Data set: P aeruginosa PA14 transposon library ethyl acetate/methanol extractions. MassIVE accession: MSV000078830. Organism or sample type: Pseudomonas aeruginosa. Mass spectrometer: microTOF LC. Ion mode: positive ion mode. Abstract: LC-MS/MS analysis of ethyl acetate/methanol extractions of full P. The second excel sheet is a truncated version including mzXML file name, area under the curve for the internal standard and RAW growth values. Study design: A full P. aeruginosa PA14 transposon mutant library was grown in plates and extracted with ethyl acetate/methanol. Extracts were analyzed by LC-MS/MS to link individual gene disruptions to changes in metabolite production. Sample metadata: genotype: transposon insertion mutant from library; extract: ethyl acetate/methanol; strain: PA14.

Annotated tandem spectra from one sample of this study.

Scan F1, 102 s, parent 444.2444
129.0654 10 C5H9N2O2+
134.0437 8
140.0706 58 C7H10NO2+
147.0750 9 C5H11N2O3+
169.1309 9
171.1097 8
184.1070 43 C8H14N3O2+
185.0913 13 C8H13N2O3+
188.0702 14 C11H10NO2+
194.0900 8
202.1209 19 C13H16NO+
212.1088 18
213.0882 30
213.1553 15
215.1372 100 C10H19N2O3+
217.0856 9 C13H13O3+
227.0971 9 C5H15N4O6+
230.1124 88 C9H16N3O4+
244.1273 33 C10H18N3O4+
245.1106 14
264.1278 10 C8H18N5O5+
409.0533 9
Annotation?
Likely formula C19H33N5O7 ([M+H]+, ion C19H34N5O7+).
Possible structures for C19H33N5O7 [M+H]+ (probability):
- CC(C)C(NC(=O)C1CCCN1C(=O)C(NC(=O)C(N)CCC(N)=O)C(C)O)C(=O)O (in silico) (16%)
- none of these (84%)

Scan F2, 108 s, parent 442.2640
86.0966 6 C5H12N+
133.0580 5
147.0784 6
185.1645 9 C10H21N2O+
213.0858 22 C9H13N2O4+
230.1117 100 C9H16N3O4+
231.1154 8
244.1268 15
Identity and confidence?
Likely formula C20H35N5O6 ([M+H]+, ion C20H36N5O6+).
Possible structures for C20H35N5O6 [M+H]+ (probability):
- CCC(C)C(N)C(=O)NC(C(=O)N1CCCC1C(=O)NC(CC(N)=O)C(=O)O)C(C)C (in silico) (8%)
- CC(C)CC(N)C(=O)NC(C(=O)N1CCCC1C(=O)NC(CC(N)=O)C(=O)O)C(C)C (in silico) (4%)
- none of these (88%)

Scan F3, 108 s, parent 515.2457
70.0649 5 C4H8N+
98.0188 5
127.0855 8 C6H11N2O+
141.0938 5
155.0785 10
156.0753 4 C6H10N3O2+
169.0946 9
179.1170 4 C10H15N2O+
186.1227 27 C8H16N3O2+
187.1301 7
201.0966 5 C7H13N4O3+
205.0773 10 C14H9N2+
214.1142 4
284.1276 4
302.1335 100 C12H20N3O6+
303.1329 10 C16H19N2O4+
Annotation?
Likely formula C21H34N6O9 ([M+H]+, ion C21H35N6O9+). Likely class: Carboxylic acids and derivatives.
Possible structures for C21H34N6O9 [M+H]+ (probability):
- CC(C)C(NC(=O)C(N)CC(N)=O)C(=O)N1CCCC1C(=O)NCC(=O)NC(CCC(=O)O)C(=O)O (in silico) (21%)
- none of these (79%)

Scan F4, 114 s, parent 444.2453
70.0646 15 C4H8N+
86.0973 4 C5H12N+
130.0520 15
133.0640 6 C9H9O+
147.0774 30 C5H11N2O3+
148.0779 4
169.1337 14 C9H17N2O+
173.1281 30 C8H17N2O2+
185.1656 10 C10H21N2O+
197.1281 8 C10H17N2O2+
201.1241 4 C9H17N2O3+
213.0894 27 C14H13O2+
227.1034 16
229.1765 4 C13H25O3+
230.1130 97 C9H16N3O4+
231.1128 13 C13H15N2O2+
244.1294 100
245.1267 15
251.1329 4 C8H19N4O5+
277.1550 4 C15H21N2O3+
326.1873 4 C12H28N3O7+
What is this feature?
Likely formula C19H33N5O7 ([M+H]+, ion C19H34N5O7+).
Possible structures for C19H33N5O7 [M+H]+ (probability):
- CCC(C)C(NC(=O)C(N)CO)C(=O)N1CCCC1C(=O)NC(CCC(N)=O)C(=O)O (in silico) (9%)
- CC(C)CC(NC(=O)C(N)CO)C(=O)N1CCCC1C(=O)NC(CCC(N)=O)C(=O)O (in silico) (6%)
- none of these (85%)

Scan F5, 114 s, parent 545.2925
119.0813 12 C4H11N2O2+
167.0800 6 C8H11N2O2+
168.0711 5
169.0613 8 C7H9N2O3+
171.1086 5
181.0916 7 C4H13N4O4+
185.0881 7
195.0744 7
199.1044 5 C4H15N4O5+
202.1234 5 C13H16NO+
212.1012 5 C9H14N3O3+
213.0809 10 C4H13N4O6+
215.1388 100 C10H19N2O3+
216.1411 22
230.1121 71 C9H16N3O4+
231.1160 7
252.0945 5
298.1761 8
313.1447 6
316.1845 23
317.1894 5
331.1631 14 C13H23N4O6+
Which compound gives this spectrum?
Likely formula C23H40N6O9 ([M+H]+, ion C23H41N6O9+). Likely class: Carboxylic acids and derivatives.
Possible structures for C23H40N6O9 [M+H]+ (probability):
- CC(C)C(NC(=O)C1CCCN1C(=O)C(NC(=O)C(CCC(N)=O)NC(=O)C(N)C(C)O)C(C)O)C(=O)O (in silico) (22%)
- none of these (78%)

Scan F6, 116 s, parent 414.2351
70.0653 10 C4H8N+
130.0494 13 C5H8NO3+
143.1159 9
147.0769 52 C5H11N2O3+
213.1228 26 C10H17N2O3+
227.1022 15 C10H15N2O4+
244.1281 100 C10H18N3O4+
245.1285 6
Best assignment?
Likely formula C18H31N5O6 ([M+H]+, ion C18H32N5O6+). Likely class: Polypeptides.
Possible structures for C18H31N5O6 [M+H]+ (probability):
- CCC(C)C(NC(=O)CN)C(=O)N1CCCC1C(=O)NC(CCC(N)=O)C(=O)O (in silico) (11%)
- CC(C)CC(NC(=O)CN)C(=O)N1CCCC1C(=O)NC(CCC(N)=O)C(=O)O (in silico) (10%)
- none of these (79%)

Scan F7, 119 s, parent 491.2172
70.0671 9
120.0806 8 C8H10N+
151.0851 7 C8H11N2O+
153.0709 6
154.0496 8 C7H8NO3+
164.0331 15 C8H6NO3+
165.0397 6
171.0749 20 C7H11N2O3+
181.0615 8
182.0431 69 C8H8NO4+
183.1484 13 C10H19N2O+
217.1257 7 C11H21O2S+
229.1533 100 C11H21N2O3+
230.1575 16
243.1333 7 C11H19N2O4+
244.1285 29 C10H18N3O4+
246.0423 14 C9H12NO5S+
263.0719 17
268.1272 7 C12H18N3O4+
341.1837 18
409.2142 7 C16H33N4O6S+
427.2225 9
Best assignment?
Likely formula C20H34N4O8S ([M+H]+, ion C20H35N4O8S+). Likely class: Polypeptides.

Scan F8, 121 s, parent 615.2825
129.1013 13 C6H13N2O+
150.0569 5 C5H12NO2S+
181.0937 6
195.1161 8
222.1256 5
240.1346 19
247.1094 100
248.1142 12
351.1671 6
358.1436 5
369.1812 16
466.2395 4
597.2664 4 C26H41N6O8S+
615.2823 6 C26H43N6O9S+ precursor
Best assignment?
Likely formula C26H42N6O9S ([M+H]+, ion C26H43N6O9S+).
Possible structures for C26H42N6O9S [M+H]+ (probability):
- CSCCC(NC(=O)C1CCCN1C(=O)C(CCC(=O)O)NC(=O)C(CCCCN)NC(=O)C1CCC(=O)N1)C(=O)O (in silico) (22%)
- none of these (78%)

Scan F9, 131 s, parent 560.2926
86.0981 4
185.0907 5 C8H13N2O3+
203.1037 24
217.1179 100 C9H17N2O4+
218.1224 8
231.0975 42 C9H15N2O5+
245.1117 5 C10H17N2O5+
330.1996 6
What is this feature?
Likely formula C24H41N5O10 ([M+H]+, ion C24H42N5O10+). Likely class: Polypeptides.
Possible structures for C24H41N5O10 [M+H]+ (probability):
- CCC(C)C(NC(=O)C(CCC(=O)O)NC(=O)C(N)C(C)O)C(=O)N1CCCC1C(=O)NC(C(=O)O)C(C)O (in silico) (12%)
- CC(C)CC(NC(=O)C(CCC(=O)O)NC(=O)C(N)C(C)O)C(=O)N1CCCC1C(=O)NC(C(=O)O)C(C)O (in silico) (7%)
- none of these (81%)

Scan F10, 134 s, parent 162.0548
88.9809 3
89.0383 21 C7H5+
91.0546 4 C7H7+
92.0486 13 C6H6N+
94.0653 7
116.0502 44 C8H6N+
118.0620 7
120.0398 8
144.0383 38
145.0496 6
146.0339 6
162.0555 100 C9H8NO2+ precursor
Annotation?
Likely formula C9H7NO2 ([M+H]+, ion C9H8NO2+).
Possible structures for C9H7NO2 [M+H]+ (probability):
- Indole-2-carboxylic acid, O=C(O)c1cc2ccccc2[nH]1 (18%)
- 2,8-Quinolinediol, O=c1ccc2cccc(O)c2[nH]1 (4%)
- 1,5-isoquinolinediol, O=c1[nH]ccc2c(O)cccc12 (4%)
- 2,4-Quinolinediol, Oc1cc(O)c2ccccc2n1 (3%)
- none of these (71%)

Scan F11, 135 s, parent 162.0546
89.0404 13
94.0651 5
95.0505 9 C6H7O+
116.0503 42 C8H6N+
117.0513 4
120.0465 12
122.0733 4
144.0493 11
145.0340 4
147.0676 5
162.0550 100 C9H8NO2+ precursor
What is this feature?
Likely formula C9H7NO2 ([M+H]+, ion C9H8NO2+). Likely class: Quinolines and derivatives.

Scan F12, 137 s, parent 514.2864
127.0870 11 C6H11N2O+
155.0796 49
159.0782 8
169.1324 22 C9H17N2O+
187.0684 16
197.1267 21 C10H17N2O2+
229.1508 10
243.1356 27
244.1373 9
254.1468 8
256.1306 23
261.1461 11
284.1238 69 C12H18N3O5+
285.1291 16
302.1324 16
318.1649 14 C13H24N3O6+
369.2146 8
383.1850 10
397.2058 16 C18H29N4O6+
415.2183 100 C18H31N4O7+
416.2224 20
514.2838 10 C23H40N5O8+ precursor
What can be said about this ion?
Likely formula C23H39N5O8 ([M+H]+, ion C23H40N5O8+).

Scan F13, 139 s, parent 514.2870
70.0669 12
127.0851 10 C6H11N2O+
155.0806 34 C7H11N2O2+
159.0783 11
169.1325 19 C9H17N2O+
187.0720 14 C7H11N2O4+
197.1256 24
229.1598 13 C16H21O+
243.1338 33 C11H19N2O4+
244.1285 6 C10H18N3O4+
254.1472 24
261.1431 9 C11H21N2O5+
284.1249 88 C12H18N3O5+
285.1267 9
302.1342 27 C12H20N3O6+
318.1669 12
369.2151 14
383.1948 10
397.2077 9 C18H29N4O6+
415.2203 100
416.2205 16 C22H30N3O5+
514.2902 9 C23H40N5O8+ precursor
What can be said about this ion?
Likely formula C23H39N5O8 ([M+H]+, ion C23H40N5O8+).

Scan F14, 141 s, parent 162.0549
63.0230 2 C5H3+
89.0390 30 C7H5+
92.0496 12 C6H6N+
93.0529 3
94.0654 4
95.0508 3
110.0608 2
116.0505 49 C8H6N+
117.0539 5
120.0422 13 C7H6NO+
128.0464 4
134.0585 6 C8H8NO+
144.0437 24 C9H6NO+
146.0546 5
154.0359 3
157.0727 3
162.0539 100 C9H8NO2+ precursor
What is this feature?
Likely formula C9H7NO2 ([M+H]+, ion C9H8NO2+). Likely class: Quinolines and derivatives.

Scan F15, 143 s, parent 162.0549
89.0394 21 C7H5+
90.0402 5
92.0516 5
94.0624 2
101.0392 2 C8H5+
116.0503 41 C8H6N+
120.0425 4 C7H6NO+
134.0583 3 C8H8NO+
144.0413 29
145.0437 5
162.0537 100 C9H8NO2+ precursor
Which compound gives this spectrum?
Likely formula C9H7NO2 ([M+H]+, ion C9H8NO2+). Likely class: Quinolines and derivatives.

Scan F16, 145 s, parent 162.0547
75.0260 2
89.0392 30 C7H5+
90.0407 5
92.0487 4 C6H6N+
116.0505 33 C8H6N+
117.0522 4
120.0451 3 C7H6NO+
126.0320 1
129.0436 1
130.0447 2
134.0554 1
144.0437 23 C9H6NO+
145.0475 2
154.0420 2
162.0543 100 C9H8NO2+ precursor
What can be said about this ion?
Likely formula C9H7NO2 ([M+H]+, ion C9H8NO2+). Likely class: Quinolines and derivatives.

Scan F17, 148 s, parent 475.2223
171.0750 31 C7H11N2O3+
172.0818 5
183.1476 6 C10H19N2O+
219.0765 24
229.1538 100 C11H21N2O3+
230.1543 12
247.0791 5
Which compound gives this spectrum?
Likely formula C20H34N4O7S ([M+H]+, ion C20H35N4O7S+).
Possible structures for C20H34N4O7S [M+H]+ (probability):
- CCC(C)C(NC(=O)C1CCCN1C(=O)C(CCSC)NC(=O)C(N)CC(=O)O)C(=O)O (in silico) (12%)
- CSCCC(NC(=O)C(N)CC(=O)O)C(=O)N1CCCC1C(=O)NC(CC(C)C)C(=O)O (in silico) (4%)
- none of these (84%)

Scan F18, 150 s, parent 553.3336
70.0651 7 C4H8N+
167.0838 7 C13H11+
183.1475 23 C10H19N2O+
184.1075 12 C8H14N3O2+
188.0669 6 C6H10N3O4+
195.0732 8
211.1404 14 C6H19N4O4+
212.1035 52
213.1111 5
229.1530 100 C11H21N2O3+
230.1587 15
244.1354 5
267.1327 9
307.1721 6
309.1452 13 C15H21N2O5+
325.1856 22
326.1827 15 C14H24N5O4+
343.1996 15
423.2353 6
440.2518 9
441.2472 7
553.3389 11 C26H45N6O7+ precursor
Best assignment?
Likely formula C26H44N6O7 ([M+H]+, ion C26H45N6O7+).

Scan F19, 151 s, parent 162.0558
89.0393 23 C7H5+
90.0376 2
92.0494 4 C6H6N+
94.0679 2
95.0503 1 C6H7O+
116.0492 35 C8H6N+
117.0545 2
120.0473 1
134.0582 3 C8H8NO+
144.0430 15 C9H6NO+
145.0461 3
162.0550 100 C9H8NO2+ precursor
Best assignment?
Likely formula C9H7NO2 ([M+H]+, ion C9H8NO2+). Likely class: Quinolines and derivatives.

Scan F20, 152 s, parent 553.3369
70.0653 4 C4H8N+
167.0798 7 C8H11N2O2+
183.1486 11 C10H19N2O+
184.1092 7
195.0765 7 C9H11N2O3+
211.1429 17 C11H19N2O2+
212.1033 30 C9H14N3O3+
229.1539 100 C11H21N2O3+
230.1566 11
239.1365 5
267.1323 6
308.1603 7 C15H22N3O4+
309.1454 16 C15H21N2O5+
325.1861 19 C15H25N4O4+
326.1775 9
343.1967 13
440.2511 20
553.3339 13 C26H45N6O7+ precursor
What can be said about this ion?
Likely formula C26H44N6O7 ([M+H]+, ion C26H45N6O7+).

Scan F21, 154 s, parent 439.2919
70.0662 14 C4H8N+
86.0938 4
183.1488 63 C10H19N2O+
184.1499 4
195.1100 5
211.1440 48 C11H19N2O2+
229.1534 100 C11H21N2O3+
230.1581 9
326.2069 78
327.2089 14
Which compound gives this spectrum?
Likely formula C22H38N4O5 ([M+H]+, ion C22H39N4O5+). Likely class: Polypeptides.
Possible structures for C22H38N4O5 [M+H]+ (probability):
- CC(C)CC(N)C(=O)N1CCCC1C(=O)N1CCCC1C(=O)NC(CC(C)C)C(=O)O (9%)
- CCC(C)C(N)C(=O)N1CCCC1C(=O)N1CCCC1C(=O)NC(CC(C)C)C(=O)O (in silico) (7%)
- CCC(C)C(NC(=O)C1CCCN1C(=O)C1CCCN1C(=O)C(N)CC(C)C)C(=O)O (in silico) (4%)
- CCC(C)C(N)C(=O)N1CCCC1C(=O)N1CCCC1C(=O)NC(C(=O)O)C(C)CC (in silico) (4%)
- none of these (76%)

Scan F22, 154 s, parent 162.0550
77.0375 4 C6H5+
89.0386 38 C7H5+
90.0429 11
95.0505 6 C6H7O+
116.0500 25 C8H6N+
117.0489 4
120.0465 3
134.0581 11 C8H8NO+
144.0416 19
145.0500 9
154.0434 5
160.0660 6
162.0542 100 C9H8NO2+ precursor
Which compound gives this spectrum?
Likely formula C9H7NO2 ([M+H]+, ion C9H8NO2+). Likely class: Quinolines and derivatives.
Possible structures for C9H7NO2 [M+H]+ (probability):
- 2,8-Quinolinediol, O=c1ccc2cccc(O)c2[nH]1 (27%)
- quinoline-2,6-diol, Oc1ccc2nc(O)ccc2c1 (6%)
- 5-hydroxy-1H-quinolin-2-one, O=c1ccc2c(O)cccc2[nH]1 (4%)
- none of these (63%)

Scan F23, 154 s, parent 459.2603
70.0672 6
157.0978 4 C7H13N2O2+
166.0818 4 C4H12N3O4+
169.1336 17 C9H17N2O+
197.1263 20 C10H17N2O2+
198.1358 7
229.1568 7 C16H21O+
263.1377 100 C14H19N2O3+
264.1407 15
360.1916 65 C19H26N3O4+
361.1881 16
Best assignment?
Likely formula C24H34N4O5 ([M+H]+, ion C24H35N4O5+). Likely class: Polypeptides.
Possible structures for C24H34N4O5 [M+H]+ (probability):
- CC(C)C(N)C(=O)N1CCCC1C(=O)N1CCCC1C(=O)NC(Cc1ccccc1)C(=O)O (in silico) (23%)
- none of these (77%)

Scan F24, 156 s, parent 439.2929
70.0661 13 C4H8N+
86.0972 6 C5H12N+
98.0592 7 C5H8NO+
126.0532 5
183.1484 47 C10H19N2O+
184.1548 5
195.1118 4 C10H15N2O2+
211.1437 39 C11H19N2O2+
212.1456 6
229.1541 100 C11H21N2O3+
230.1575 12
326.2089 65
327.2117 9
What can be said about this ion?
Likely formula C22H38N4O5 ([M+H]+, ion C22H39N4O5+). Likely class: Polypeptides.
Possible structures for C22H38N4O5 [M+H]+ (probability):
- CC(C)CC(N)C(=O)N1CCCC1C(=O)N1CCCC1C(=O)NC(CC(C)C)C(=O)O (9%)
- CCC(C)C(N)C(=O)N1CCCC1C(=O)N1CCCC1C(=O)NC(CC(C)C)C(=O)O (in silico) (7%)
- CCC(C)C(NC(=O)C1CCCN1C(=O)C1CCCN1C(=O)C(N)CC(C)C)C(=O)O (in silico) (4%)
- CCC(C)C(N)C(=O)N1CCCC1C(=O)N1CCCC1C(=O)NC(C(=O)O)C(C)CC (in silico) (4%)
- none of these (76%)

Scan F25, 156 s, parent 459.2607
70.0672 22
126.0582 4
166.0852 6 C9H12NO2+
167.1093 6
169.1314 31 C9H17N2O+
170.1368 6
195.1088 10 C5H15N4O4+
197.1260 20
198.1204 6
213.1177 6 C5H17N4O5+
229.1560 9
263.1380 100 C14H19N2O3+
264.1395 12
348.1919 8
360.1904 98 C19H26N3O4+
361.1931 22
362.1943 4
Annotation?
Likely formula C24H34N4O5 ([M+H]+, ion C24H35N4O5+). Likely class: Polypeptides.
Possible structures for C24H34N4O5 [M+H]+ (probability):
- CC(C)C(N)C(=O)N1CCCC1C(=O)N1CCCC1C(=O)NC(Cc1ccccc1)C(=O)O (in silico) (23%)
- none of these (77%)
